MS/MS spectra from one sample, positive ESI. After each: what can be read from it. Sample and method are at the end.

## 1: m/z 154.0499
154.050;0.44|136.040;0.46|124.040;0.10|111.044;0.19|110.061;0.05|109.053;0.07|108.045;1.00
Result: Peaks explained: 136.040 C7H6NO2+, 111.044 C6H7O2+, 108.045 C6H6NO+. C7H8NO3+; most likely C7H7NO3 as [M+H]+. No structure assigned. RT 89 s.
Chance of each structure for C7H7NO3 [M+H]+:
- 5-Aminosalicylic acid, Nc1ccc(O)c(C(=O)O)c1 (28%)
- O=C1C=CC(CO)=CC1=NO (10%)
- 2-Amino-5-hydroxybenzoic acid, Nc1ccc(O)cc1C(=O)O (9%)
- 3-Hydroxyanthranilic acid, Nc1c(O)cccc1C(=O)O (4%)
- 3-aminosalicylic acid, Nc1cccc(C(=O)O)c1O (4%)
- none of these (45%)

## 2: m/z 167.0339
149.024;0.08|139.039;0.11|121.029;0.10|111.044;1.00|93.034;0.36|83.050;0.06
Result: Assigned ions: 111.044 C6H7O2+, 93.034 C6H5O+. C8H7O4+; most likely C8H6O4 as [M+H]+. No structure assigned. RT 89 s.
Chance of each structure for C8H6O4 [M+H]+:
- 4,5-dihydroxyphthalaldehyde, O=Cc1cc(O)c(O)cc1C=O (46%)
- 2-(3,4-dioxocyclohexa-1,5-dien-1-yl)acetic acid, O=C(O)CC1=CC(=O)C(=O)C=C1 (3%)
- none of these (51%)

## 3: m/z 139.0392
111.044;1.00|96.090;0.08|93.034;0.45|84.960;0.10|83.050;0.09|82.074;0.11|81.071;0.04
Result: Fragment formulas: 111.044 C6H7O2+, 93.034 C6H5O+. The ion is C7H7O3+. RT 90 s.

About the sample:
Acquired on: Thermo Fusion
Run type: standard
Material: metabolite standards
Dataset: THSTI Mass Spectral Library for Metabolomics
